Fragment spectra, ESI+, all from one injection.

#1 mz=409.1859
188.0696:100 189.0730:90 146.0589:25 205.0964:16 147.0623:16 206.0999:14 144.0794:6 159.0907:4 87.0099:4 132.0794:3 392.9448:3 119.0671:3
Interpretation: The ion is C22H25N4O4+. Class: Indoles and derivatives. RT 6.6 min.
Annotated peaks: 144.0794 C10H10N+; 146.0589 C9H8NO+; 159.0907 C10H11N2+; 188.0696 C11H10NO2+; 205.0964 C11H13N2O2+
Chance of each structure for C11H12N2O2 [2M+H]+: Tryptophan, NC(Cc1c[nH]c2ccccc12)C(=O)O 0.30; not listed 0.70

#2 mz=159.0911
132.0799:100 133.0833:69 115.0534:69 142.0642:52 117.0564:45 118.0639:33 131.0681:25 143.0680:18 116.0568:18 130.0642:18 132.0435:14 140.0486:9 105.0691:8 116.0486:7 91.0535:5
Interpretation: The ion is C10H11N2+. RT 6.6 min.
Annotated peaks: 91.0535 C7H7+ (loss of C3H4N2); 105.0691 C8H9+ (loss of C2H2N2); 115.0534 C9H7+ (loss of CH4N2); 116.0486 C8H6N+ (loss of C2H5N); 117.0564 C8H7N+•; 118.0639 C8H8N+ (loss of C2H3N); 130.0642 C9H8N+ (loss of CH3N); 132.0799 C9H10N+ (loss of HCN); 142.0642 C10H8N+ (loss of NH3)

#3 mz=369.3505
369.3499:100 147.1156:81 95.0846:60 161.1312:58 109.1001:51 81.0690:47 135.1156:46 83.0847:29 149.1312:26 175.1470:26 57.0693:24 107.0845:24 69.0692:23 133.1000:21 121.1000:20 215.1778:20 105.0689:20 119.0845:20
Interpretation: The ion is C27H45+. Class: Steroids and steroid derivatives. RT 6.4 min.
Annotated peaks: 57.0693 C4H9+; 69.0692 C5H9+; 81.0690 C6H9+; 83.0847 C6H11+; 95.0846 C7H11+; 105.0689 C8H9+; 107.0845 C8H11+; 109.1001 C8H13+; 119.0845 C9H11+; 121.1000 C9H13+; 133.1000 C10H13+; 135.1156 C10H15+; 147.1156 C11H15+; 149.1312 C11H17+; 161.1312 C12H17+; 175.1470 C13H19+ (loss of C14H26); 215.1778 C16H23+ (loss of C11H22); 369.3499 C27H45+ precursor

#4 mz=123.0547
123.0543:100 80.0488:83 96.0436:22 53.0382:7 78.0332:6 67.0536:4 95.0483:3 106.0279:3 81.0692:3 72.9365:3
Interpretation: [M+H]+ of Nicotinamide (C6H6N2O); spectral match. NC(=O)c1cccnc1. Class: Pyridines and derivatives. RT 6.4 min.
Annotated peaks: 53.0382 C4H5+ (loss of C2H2N2O); 78.0332 C5H4N+ (loss of CH3NO); 80.0488 C5H6N+ (loss of HNCO); 96.0436 C5H6NO+ (loss of HCN); 106.0279 C6H4NO+ (loss of NH3); 123.0543 C6H7N2O+ precursor

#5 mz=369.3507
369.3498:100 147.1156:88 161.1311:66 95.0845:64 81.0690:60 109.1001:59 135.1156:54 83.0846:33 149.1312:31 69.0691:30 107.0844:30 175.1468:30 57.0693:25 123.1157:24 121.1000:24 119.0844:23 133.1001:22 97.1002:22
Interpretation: The ion is C27H45+. Class: Steroids and steroid derivatives. RT 6.6 min.
Annotated peaks: 57.0693 C4H9+; 69.0691 C5H9+; 81.0690 C6H9+; 83.0846 C6H11+; 95.0845 C7H11+; 97.1002 C7H13+; 107.0844 C8H11+; 109.1001 C8H13+; 119.0844 C9H11+; 121.1000 C9H13+; 123.1157 C9H15+; 133.1001 C10H13+; 135.1156 C10H15+; 147.1156 C11H15+; 149.1312 C11H17+; 161.1311 C12H17+; 175.1468 C13H19+ (loss of C14H26); 369.3498 C27H45+ precursor

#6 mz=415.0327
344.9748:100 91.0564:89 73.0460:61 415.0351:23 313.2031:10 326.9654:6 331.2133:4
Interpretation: Not annotated. RT 6.5 min.

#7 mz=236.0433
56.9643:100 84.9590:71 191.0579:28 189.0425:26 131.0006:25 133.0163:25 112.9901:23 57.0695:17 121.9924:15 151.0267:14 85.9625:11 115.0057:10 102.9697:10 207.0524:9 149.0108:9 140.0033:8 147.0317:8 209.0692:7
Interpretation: No annotation. RT 6.4 min.

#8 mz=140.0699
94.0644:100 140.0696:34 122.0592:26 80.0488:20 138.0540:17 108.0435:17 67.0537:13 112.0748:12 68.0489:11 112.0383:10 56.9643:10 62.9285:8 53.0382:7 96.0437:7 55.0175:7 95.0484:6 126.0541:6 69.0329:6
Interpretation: The ion is C7H10NO2+. RT 6.5 min.
Annotated peaks: 53.0382 C4H5+ (loss of C3H5NO2); 55.0175 C3H3O+ (loss of C4H7NO); 67.0537 C5H7+ (loss of C2H3NO2); 68.0489 C4H6N+ (loss of C3H4O2); 69.0329 C4H5O+ (loss of C3H5NO); 80.0488 C5H6N+ (loss of C2H4O2); 94.0644 C6H8N+ (loss of CH2O2); 95.0484 C6H7O+ (loss of CH3NO); 96.0437 C5H6NO+ (loss of C2H4O); 108.0435 C6H6NO+ (loss of CH4O); 112.0383 C5H6NO2+ (loss of C2H4); 112.0748 C6H10NO+ (loss of CO); 122.0592 C7H8NO+ (loss of H2O); 126.0541 C6H8NO2+ (loss of CH2); 140.0696 C7H10NO2+ precursor
Chance of each structure: deferiprone, Cc1c(O)c(=O)ccn1C as [M+H]+ 0.07; 5-(hydroxymethyl)-1-methylpyrrole-2-carbaldehyde, Cn1c(C=O)ccc1CO as [M+H]+ 0.06; 1,4-dimethylpyridin-1-ium-2,3-diol, Cc1cc[n+](C)c(O)c1O as [M+H]+ 0.03; not listed 0.84

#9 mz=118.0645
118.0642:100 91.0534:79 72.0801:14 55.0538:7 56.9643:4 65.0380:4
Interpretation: The ion is C8H8N+. May be an in-source fragment. RT 6.5 min.
Annotated peaks: 65.0380 C5H5+ (loss of C3H3N); 91.0534 C7H7+ (loss of HCN)

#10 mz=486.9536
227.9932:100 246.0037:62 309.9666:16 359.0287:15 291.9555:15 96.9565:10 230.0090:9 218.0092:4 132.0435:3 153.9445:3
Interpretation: Unassigned. RT 6.5 min.

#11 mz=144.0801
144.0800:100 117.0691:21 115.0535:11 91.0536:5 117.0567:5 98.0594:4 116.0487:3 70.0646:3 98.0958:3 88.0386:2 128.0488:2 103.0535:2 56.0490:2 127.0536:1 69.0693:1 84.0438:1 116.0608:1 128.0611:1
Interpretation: The ion is C10H10N+. RT 6.5 min.
Annotated peaks: 56.0490 C3H6N+ (loss of C7H4); 91.0536 C7H7+ (loss of C3H3N); 103.0535 C8H7+ (loss of C2H3N); 115.0535 C9H7+ (loss of CH3N); 116.0487 C8H6N+ (loss of C2H4); 117.0567 C8H7N+•; 117.0691 C9H9+ (loss of HCN); 127.0536 C10H7+ (loss of NH3); 128.0488 C9H6N+ (loss of CH4); 144.0800 C10H10N+ precursor

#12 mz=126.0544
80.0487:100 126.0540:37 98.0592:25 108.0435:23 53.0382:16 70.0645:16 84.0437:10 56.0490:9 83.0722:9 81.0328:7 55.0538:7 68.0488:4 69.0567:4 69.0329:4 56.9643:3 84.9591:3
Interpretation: The ion is C6H8NO2+. May be an in-source fragment. RT 6.4 min.
Annotated peaks: 53.0382 C4H5+ (loss of C2H3NO2); 55.0538 C4H7+ (loss of C2HNO2); 56.0490 C3H6N+ (loss of C3H2O2); 68.0488 C4H6N+ (loss of C2H2O2); 70.0645 C4H8N+ (loss of C2O2); 80.0487 C5H6N+ (loss of CH2O2); 81.0328 C5H5O+ (loss of CH3NO); 84.0437 C4H6NO+ (loss of C2H2O); 98.0592 C5H8NO+ (loss of CO); 108.0435 C6H6NO+ (loss of H2O); 126.0540 C6H8NO2+ precursor

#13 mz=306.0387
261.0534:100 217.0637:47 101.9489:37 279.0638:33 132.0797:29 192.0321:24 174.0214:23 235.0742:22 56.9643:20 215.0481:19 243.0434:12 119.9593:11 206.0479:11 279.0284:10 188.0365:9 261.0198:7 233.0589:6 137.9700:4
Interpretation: No confident match or formula. RT 6.6 min.

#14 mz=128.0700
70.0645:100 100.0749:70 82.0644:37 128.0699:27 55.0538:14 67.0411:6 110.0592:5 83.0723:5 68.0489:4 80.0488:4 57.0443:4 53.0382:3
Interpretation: The ion is C6H10NO2+. RT 6.4 min.
Annotated peaks: 55.0538 C4H7+ (loss of C2H3NO2); 68.0489 C4H6N+ (loss of C2H4O2); 70.0645 C4H8N+ (loss of C2H2O2); 82.0644 C5H8N+ (loss of CH2O2); 100.0749 C5H10NO+ (loss of CO); 110.0592 C6H8NO+ (loss of H2O); 128.0699 C6H10NO2+ precursor

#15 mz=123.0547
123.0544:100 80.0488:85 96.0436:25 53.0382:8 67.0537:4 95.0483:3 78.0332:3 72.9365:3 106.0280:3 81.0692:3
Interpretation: Level 2: Nicotinamide | C6H6N2O | [M+H]+ | NC(=O)c1cccnc1. RT 6.6 min.
Annotated peaks: 53.0382 C4H5+ (loss of C2H2N2O); 78.0332 C5H4N+ (loss of CH3NO); 80.0488 C5H6N+ (loss of HNCO); 96.0436 C5H6NO+ (loss of HCN); 106.0280 C6H4NO+ (loss of NH3); 123.0544 C6H7N2O+ precursor

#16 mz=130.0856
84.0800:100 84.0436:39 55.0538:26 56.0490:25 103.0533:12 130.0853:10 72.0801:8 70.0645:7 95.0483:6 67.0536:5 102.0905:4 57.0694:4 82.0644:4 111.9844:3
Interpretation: The ion is C6H12NO2+. RT 6.5 min.
Annotated peaks: 55.0538 C4H7+ (loss of C2H5NO2); 56.0490 C3H6N+ (loss of C3H6O2); 57.0694 C4H9+ (loss of C2H3NO2); 67.0536 C5H7+ (loss of CH5NO2); 70.0645 C4H8N+ (loss of C2H4O2); 72.0801 C4H10N+ (loss of C2H2O2); 84.0436 C4H6NO+ (loss of C2H6O); 84.0800 C5H10N+ (loss of CH2O2); 95.0483 C6H7O+ (loss of H2O + NH3); 102.0905 C5H12NO+ (loss of CO); 130.0853 C6H12NO2+ precursor

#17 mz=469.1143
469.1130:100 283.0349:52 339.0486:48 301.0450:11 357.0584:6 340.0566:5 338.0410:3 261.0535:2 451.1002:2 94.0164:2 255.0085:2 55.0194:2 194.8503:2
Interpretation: Unknown. RT 6.6 min.

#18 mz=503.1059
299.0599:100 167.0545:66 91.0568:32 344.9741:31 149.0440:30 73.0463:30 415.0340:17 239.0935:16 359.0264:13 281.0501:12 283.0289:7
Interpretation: No annotation. RT 6.6 min.

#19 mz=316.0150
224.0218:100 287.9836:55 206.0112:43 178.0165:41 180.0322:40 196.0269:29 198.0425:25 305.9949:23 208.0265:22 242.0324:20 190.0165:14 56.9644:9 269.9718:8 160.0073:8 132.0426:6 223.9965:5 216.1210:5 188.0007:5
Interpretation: Unknown. RT 6.5 min.

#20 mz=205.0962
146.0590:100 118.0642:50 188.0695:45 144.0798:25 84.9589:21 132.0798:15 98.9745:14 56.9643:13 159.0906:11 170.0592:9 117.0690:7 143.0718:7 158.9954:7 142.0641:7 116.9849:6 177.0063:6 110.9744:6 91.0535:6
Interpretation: C11H12N2O2, [M+H]+: Tryptophan or an isomer (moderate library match). NC(Cc1c[nH]c2ccccc12)C(=O)O. (Organoheterocyclic compounds > Indoles and derivatives). RT 6.5 min.
Annotated peaks: 91.0535 C7H7+ (loss of C4H6N2O2); 117.0690 C9H9+ (loss of C2H4N2O2); 118.0642 C8H8N+ (loss of C3H5NO2); 132.0798 C9H10N+ (loss of C2H3NO2); 142.0641 C10H8N+ (loss of CH5NO2); 144.0798 C10H10N+ (loss of CH3NO2); 146.0590 C9H8NO+ (loss of C2H5NO); 159.0906 C10H11N2+ (loss of CH2O2); 170.0592 C11H8NO+ (loss of H2O + NH3); 188.0695 C11H10NO2+ (loss of NH3)

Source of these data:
Species: Homo sapiens
Instrument: Orbitrap Fusion Lumos
Run details: group: suite 2 material A; method: C18 HSS T3, positive mode; material: plasma (NIST RM 8231 suite); extract: cold ethanol protein precipitation
Project: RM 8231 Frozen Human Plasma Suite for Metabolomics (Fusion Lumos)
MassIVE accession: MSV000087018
